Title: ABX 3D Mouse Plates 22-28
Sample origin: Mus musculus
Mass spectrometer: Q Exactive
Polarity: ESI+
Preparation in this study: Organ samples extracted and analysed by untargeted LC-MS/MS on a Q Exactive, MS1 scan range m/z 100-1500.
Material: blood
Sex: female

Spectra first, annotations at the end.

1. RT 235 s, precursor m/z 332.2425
60.0812 ... 9 = C3H10N+
61.9453 ... 5
69.0702 ... 6 = C5H9+
79.9620 ... 5
85.0285 ... 100 = C4H5O2+
93.0701 ... 7 = C7H9+
103.0389 ... 7 = C4H7O3+
145.0487 ... 13 = C6H9O4+
151.1118 ... 7 = C10H15O+
328.7544 ... 6
332.2437 ... 54 = C17H34NO5+ precursor
2. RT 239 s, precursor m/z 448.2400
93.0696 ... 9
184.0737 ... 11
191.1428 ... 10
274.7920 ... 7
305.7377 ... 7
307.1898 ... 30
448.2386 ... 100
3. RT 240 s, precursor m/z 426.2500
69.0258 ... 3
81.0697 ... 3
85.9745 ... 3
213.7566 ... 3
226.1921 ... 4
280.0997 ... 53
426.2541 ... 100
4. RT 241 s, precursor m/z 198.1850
51.9378 ... 4
55.0547 ... 10 = C4H7+
57.0704 ... 9 = C4H9+
69.0702 ... 26 = C5H9+
74.0967 ... 57 = C4H12N+
81.0701 ... 32 = C6H9+
83.0856 ... 40 = C6H11+
83.9769 ... 5
84.9598 ... 10
91.0542 ... 100 = C7H7+
92.0572 ... 7
95.0854 ... 11 = C7H11+
97.0647 ... 10 = C6H9O+
97.1011 ... 31 = C7H13+
100.0756 ... 37 = C5H10NO+
107.0856 ... 12 = C8H11+
111.0808 ... 6 = C7H11O+
114.0912 ... 9 = C6H12NO+
121.1012 ... 8 = C9H13+
123.0563 ... 5
123.1170 ... 6 = C9H15+
128.1066 ... 8 = C7H14NO+
152.0703 ... 8
152.1430 ... 7 = C10H18N+
163.1481 ... 44 = C12H19+
170.1539 ... 8 = C10H20NO+
180.1385 ... 29
181.1587 ... 27 = C12H21O+
198.1858 ... 54 = C12H24NO+ precursor
5. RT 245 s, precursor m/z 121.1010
53.0390 ... 6 = C4H5+
55.0547 ... 15 = C4H7+
67.0545 ... 8 = C5H7+
79.0544 ... 51 = C6H7+
91.0541 ... 11 = C7H7+
93.0698 ... 100 = C7H9+
94.0733 ... 3
95.0491 ... 3
97.0075 ... 13
103.0542 ... 4
105.0697 ... 10 = C8H9+
121.1010 ... 63 = C9H13+ precursor
6. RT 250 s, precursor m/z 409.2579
71.0858 ... 100 = C5H11+
79.0542 ... 10 = C6H7+
91.0541 ... 12 = C7H7+
99.0804 ... 64 = C6H11O+
105.0700 ... 22 = C8H9+
107.0854 ... 10 = C8H11+
117.0696 ... 48 = C9H9+
129.0546 ... 11 = C6H9O3+
129.0691 ... 10 = C10H9+
131.0854 ... 11 = C10H11+
133.1008 ... 8 = C10H13+
135.0807 ... 8 = C9H11O+
141.0692 ... 11 = C11H9+
143.0856 ... 24 = C11H11+
145.1014 ... 8 = C11H13+
157.1009 ... 50 = C12H13+
159.1166 ... 20 = C12H15+
169.1014 ... 9 = C13H13+
171.1171 ... 10 = C13H15+
173.0950 ... 9 = C12H13O+
173.1175 ... 26 = C9H17O3+
173.1316 ... 12 = C13H17+
175.1111 ... 12 = C12H15O+
183.1166 ... 47 = C14H15+
185.0957 ... 56 = C13H13O+
187.1482 ... 7 = C14H19+
201.1274 ... 86 = C14H17O+
233.1533 ... 9 = C15H21O2+
255.1739 ... 7
277.1435 ... 8 = C16H21O4+
279.1207 ... 9
281.1895 ... 9 = C20H25O+
299.2000 ... 33 = C20H27O2+
317.2108 ... 12 = C20H29O3+
391.2471 ... 11 = C23H35O5+
409.2608 ... 42 = C23H37O6+ precursor
7. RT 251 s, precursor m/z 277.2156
55.0546 ... 5 = C4H7+
67.0545 ... 36 = C5H7+
69.0701 ... 19 = C5H9+
71.0858 ... 8 = C5H11+
79.0545 ... 22 = C6H7+
81.0698 ... 36 = C6H9+
83.0856 ... 7 = C6H11+
91.0540 ... 14 = C7H7+
93.0698 ... 56 = C7H9+
95.0490 ... 9 = C6H7O+
95.0855 ... 21 = C7H11+
97.1011 ... 6 = C7H13+
99.0803 ... 7 = C6H11O+
105.0699 ... 17 = C8H9+
107.0851 ... 33 = C8H11+
109.0647 ... 6 = C7H9O+
109.1013 ... 16 = C8H13+
111.0804 ... 8 = C7H11O+
119.0855 ... 8 = C9H11+
121.1013 ... 24 = C9H13+
133.1010 ... 18 = C10H13+
135.1167 ... 23 = C10H15+
145.1011 ... 6 = C11H13+
147.1166 ... 15 = C11H15+
149.0954 ... 5 = C10H13O+
149.1324 ... 20 = C11H17+
151.1116 ... 8 = C10H15O+
157.1011 ... 6
163.1481 ... 4 = C12H19+
165.1275 ... 8 = C11H17O+
171.1170 ... 13
185.1336 ... 5
241.1959 ... 7 = C18H25+
259.1694 ... 5
259.2056 ... 8 = C18H27O+
277.2154 ... 100 = C18H29O2+ precursor
8. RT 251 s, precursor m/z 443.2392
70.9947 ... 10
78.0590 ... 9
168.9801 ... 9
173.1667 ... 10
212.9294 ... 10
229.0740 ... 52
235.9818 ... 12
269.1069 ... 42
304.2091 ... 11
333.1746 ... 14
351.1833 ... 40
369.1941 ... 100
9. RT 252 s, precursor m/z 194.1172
58.0655 ... 18 = C3H8N+
81.0700 ... 3 = C6H9+
93.0699 ... 2
107.0489 ... 3 = C7H7O+
135.0439 ... 54 = C8H7O2+
136.0471 ... 3
162.0550 ... 5
194.1173 ... 100 = C11H16NO2+ precursor
10. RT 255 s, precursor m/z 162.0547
53.0390 ... 2 = C4H5+
67.0545 ... 2
79.0543 ... 28 = C6H7+
84.9600 ... 11
91.0542 ... 11 = C7H7+
93.0698 ... 3
105.0334 ... 35 = C7H5O+
105.0699 ... 12
106.0652 ... 14 = C7H8N+
107.0851 ... 6
116.9660 ... 2
117.0696 ... 7
119.0855 ... 12
133.1006 ... 4
134.0600 ... 24 = C8H8NO+
135.0797 ... 2
135.1162 ... 2
139.9821 ... 6
140.0299 ... 3
145.1009 ... 3
162.0548 ... 100 = C9H8NO2+ precursor
11. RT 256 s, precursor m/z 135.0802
55.0182 ... 4 = C3H3O+
67.0544 ... 4 = C5H7+
79.0544 ... 17 = C6H7+
81.0334 ... 1 = C5H5O+
81.0702 ... 1 = C6H9+
91.0542 ... 11 = C7H7+
93.0698 ... 18 = C7H9+
105.0699 ... 1 = C8H9+
107.0489 ... 10 = C7H7O+
107.0855 ... 18 = C8H11+
115.0543 ... 2
117.0698 ... 17 = C9H9+
135.0803 ... 100 = C9H11O+ precursor
12. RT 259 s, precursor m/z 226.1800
55.0546 ... 13 = C4H7+
57.0703 ... 9 = C4H9+
67.0546 ... 11 = C5H7+
69.0701 ... 14 = C5H9+
71.0856 ... 7 = C5H11+
79.0543 ... 7 = C6H7+
81.0700 ... 36 = C6H9+
83.0856 ... 36 = C6H11+
93.0699 ... 15 = C7H9+
95.0854 ... 25 = C7H11+
97.0646 ... 9 = C6H9O+
97.1012 ... 23 = C7H13+
100.0756 ... 8 = C5H10NO+
107.0854 ... 22 = C8H11+
109.1011 ... 6 = C8H13+
110.0962 ... 6 = C7H12N+
111.0804 ... 11 = C7H11O+
114.0910 ... 6 = C6H12NO+
121.1009 ... 24 = C9H13+
124.1120 ... 13 = C8H14N+
125.0959 ... 6 = C8H13O+
128.1067 ... 5 = C7H14NO+
135.1166 ... 7 = C10H15+
138.1272 ... 7 = C9H16N+
163.1480 ... 39 = C12H19+
173.1323 ... 13
180.1746 ... 93 = C12H22N+
181.1583 ... 13 = C12H21O+
190.1590 ... 6
198.1852 ... 11
208.1694 ... 11
226.1800 ... 100 = C13H24NO2+ precursor
13. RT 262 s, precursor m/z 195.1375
58.0655 ... 31
67.0546 ... 35 = C5H7+
69.0700 ... 15 = C5H9+
71.9521 ... 14
79.0543 ... 27 = C6H7+
81.0336 ... 100 = C5H5O+
81.0700 ... 67 = C6H9+
83.0492 ... 12 = C5H7O+
83.0856 ... 12 = C6H11+
85.0285 ... 15 = C4H5O2+
91.0541 ... 21 = C7H7+
93.0698 ... 59 = C7H9+
95.0490 ... 12 = C6H7O+
95.0854 ... 30 = C7H11+
97.0649 ... 20 = C6H9O+
105.0700 ... 6 = C8H9+
107.0855 ... 32 = C8H11+
109.0648 ... 6 = C7H9O+
111.0797 ... 9 = C7H11O+
113.9637 ... 50
117.0699 ... 13 = C9H9+
121.0645 ... 12 = C8H9O+
121.1009 ... 12 = C9H13+
131.0856 ... 17 = C10H11+
131.9739 ... 21
133.1012 ... 27 = C10H13+
135.0439 ... 83
135.0802 ... 14 = C9H11O+
135.1165 ... 51 = C10H15+
136.0474 ... 22
149.0960 ... 16 = C10H13O+
149.1327 ... 24 = C11H17+
151.1115 ... 30 = C10H15O+
159.1167 ... 20 = C12H15+
177.1272 ... 34 = C12H17O+
195.1380 ... 54 = C12H19O2+ precursor
14. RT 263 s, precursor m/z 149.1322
55.0182 ... 3
55.0546 ... 3 = C4H7+
67.0545 ... 16 = C5H7+
69.0701 ... 8 = C5H9+
79.0544 ... 20 = C6H7+
81.0700 ... 41 = C6H9+
83.0855 ... 4 = C6H11+
91.0542 ... 6 = C7H7+
93.0698 ... 49 = C7H9+
95.0852 ... 5 = C7H11+
105.0699 ... 4 = C8H9+
107.0491 ... 5
107.0854 ... 48 = C8H11+
108.0885 ... 3
121.0281 ... 3
121.0648 ... 3
121.1010 ... 23 = C9H13+
122.0190 ... 3
131.0851 ... 7
149.1324 ... 100 = C11H17+ precursor
15. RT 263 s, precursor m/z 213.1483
55.0182 ... 7 = C3H3O+
55.0547 ... 19 = C4H7+
57.0340 ... 9 = C3H5O+
57.0704 ... 7 = C4H9+
67.0545 ... 61 = C5H7+
69.0701 ... 35 = C5H9+
71.0496 ... 6 = C4H7O+
71.0857 ... 6 = C5H11+
79.0544 ... 24 = C6H7+
81.0337 ... 7 = C5H5O+
81.0700 ... 100 = C6H9+
82.0732 ... 6
83.0857 ... 43 = C6H11+
85.0647 ... 5 = C5H9O+
88.0757 ... 10
91.0541 ... 18 = C7H7+
93.0699 ... 77 = C7H9+
95.0854 ... 41 = C7H11+
97.0648 ... 25 = C6H9O+
97.1010 ... 22 = C7H13+
100.0754 ... 5
107.0855 ... 36 = C8H11+
109.1010 ... 9 = C8H13+
111.0805 ... 19 = C7H11O+
117.0698 ... 10 = C9H9+
121.1009 ... 26 = C9H13+
131.0858 ... 9 = C10H11+
133.1011 ... 22 = C10H13+
135.1166 ... 19 = C10H15+
141.0005 ... 10
149.1323 ... 30 = C11H17+
159.1169 ... 11 = C12H15+
177.1633 ... 20
195.1188 ... 5
195.1375 ... 11 = C12H19O2+
195.1745 ... 10
16. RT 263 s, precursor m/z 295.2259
55.0183 ... 20 = C3H3O+
55.0547 ... 18 = C4H7+
67.0545 ... 42 = C5H7+
69.0701 ... 26 = C5H9+
71.0858 ... 18 = C5H11+
79.0543 ... 21 = C6H7+
81.0699 ... 48 = C6H9+
83.0856 ... 26 = C6H11+
91.0542 ... 18 = C7H7+
93.0699 ... 45 = C7H9+
95.0490 ... 13 = C6H7O+
95.0854 ... 50 = C7H11+
97.0647 ... 21 = C6H9O+
97.1011 ... 18 = C7H13+
99.0803 ... 19 = C6H11O+
105.0698 ... 20 = C8H9+
107.0854 ... 30 = C8H11+
109.1011 ... 30 = C8H13+
111.0803 ... 49 = C7H11O+
119.0853 ... 22 = C9H11+
121.1011 ... 30 = C9H13+
123.0803 ... 28 = C8H11O+
125.0960 ... 16 = C8H13O+
133.1010 ... 28 = C10H13+
135.1166 ... 17 = C10H15+
137.0959 ... 33 = C9H13O+
139.1115 ... 17 = C9H15O+
147.1165 ... 23 = C11H15+
149.1324 ... 16 = C11H17+
151.1116 ... 27 = C10H15O+
161.1322 ... 17 = C12H17+
165.1273 ... 26 = C11H17O+
249.2209 ... 18 = C17H29O+
259.2054 ... 13 = C18H27O+
277.2156 ... 100 = C18H29O2+
295.2258 ... 83 = C18H31O3+ precursor
17. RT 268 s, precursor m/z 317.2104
55.0183 ... 9 = C3H3O+
69.0700 ... 10 = C5H9+
71.0857 ... 13 = C5H11+
81.0698 ... 13 = C6H9+
91.0541 ... 14 = C7H7+
93.0698 ... 13 = C7H9+
95.0861 ... 11 = C7H11+
105.0697 ... 13 = C8H9+
109.0643 ... 12 = C7H9O+
117.0695 ... 9 = C9H9+
119.0853 ... 10 = C9H11+
129.0694 ... 9 = C10H9+
131.0854 ... 29 = C10H11+
133.1012 ... 12 = C10H13+
143.0857 ... 12 = C11H11+
145.1004 ... 14 = C11H13+
149.0964 ... 10 = C10H13O+
157.1007 ... 10 = C12H13+
159.1169 ... 13 = C12H15+
169.1017 ... 13 = C13H13+
171.1166 ... 10 = C13H15+
187.1118 ... 17 = C13H15O+
187.1471 ... 13 = C14H19+
201.1268 ... 15 = C14H17O+
201.1634 ... 9 = C15H21+
239.1787 ... 12 = C18H23+
245.1891 ... 15 = C17H25O+
257.1899 ... 10 = C18H25O+
263.1806 ... 10
271.2042 ... 16
272.2094 ... 9
273.1845 ... 16 = C18H25O2+
281.1899 ... 14 = C20H25O+
299.2002 ... 60 = C20H27O2+
300.2014 ... 10
317.2108 ... 100 = C20H29O3+ precursor
18. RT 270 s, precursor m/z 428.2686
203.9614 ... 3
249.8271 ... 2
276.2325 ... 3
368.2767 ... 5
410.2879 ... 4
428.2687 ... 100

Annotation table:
1 (332.2425): CAR 10:0;O, C17H33NO5, [M+H]+; acylcarnitine by its class-specific fragments.
2 (448.2400): No annotation.
3 (426.2500): No annotation.
4 (198.1850): The ion is C12H24NO+. Estimated probability 1.00.
Ranked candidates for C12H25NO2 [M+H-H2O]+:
  7% 3-hydroxydodecanamide, CCCCCCCCCC(O)CC(N)=O
  3% CCCCCCC(O)CCCCC(N)=O (in silico)
  90% something else
5 (121.1010): The ion is C9H13+.
6 (409.2579): The ion is C23H37O6+. Likely class: Fatty Acyls.
7 (277.2156): The ion is C18H29O2+.
8 (443.2392): No annotation.
9 (194.1172): The ion is C11H16NO2+.
Ranked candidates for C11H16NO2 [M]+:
  30% (4-carboxyphenyl)methyl-trimethylazanium, C[N+](C)(C)Cc1ccc(C(=O)O)cc1
  70% something else
10 (162.0547): The ion is C9H8NO2+.
11 (135.0802): The ion is C9H11O+.
Ranked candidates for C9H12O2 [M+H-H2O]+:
  5% 3a-hydroxy-5,6,7,7a-tetrahydro-4H-inden-1-one, O=C1C=CC2(O)CCCCC12
  3% 7-hydroxy-3a,4,5,6,7,7a-hexahydroinden-1-one, O=C1C=CC2CCCC(O)C12
  3% 3-(cyclohexen-1-yl)prop-2-enoic acid, O=C(O)C=CC1=CCCCC1
  89% something else
12 (226.1800): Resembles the [M+H-H2O]+ spectrum of FA 13:1;O2 (m/z 227.1642); the precursor differs by +HN -O. That gives C13H24NO2+. Most simply O replaced by NH (such as acid to amide), position undetermined. The formula is firmer than the structure.
13 (195.1375): The ion is C12H19O2+.
14 (149.1322): The ion is C11H17+.
15 (213.1483): The ion is C12H21O3+. Estimated probability 1.00.
16 (295.2259): The ion is C18H31O3+.
17 (317.2104): The ion is C20H29O3+. Estimated probability 1.00.
18 (428.2686): No annotation.
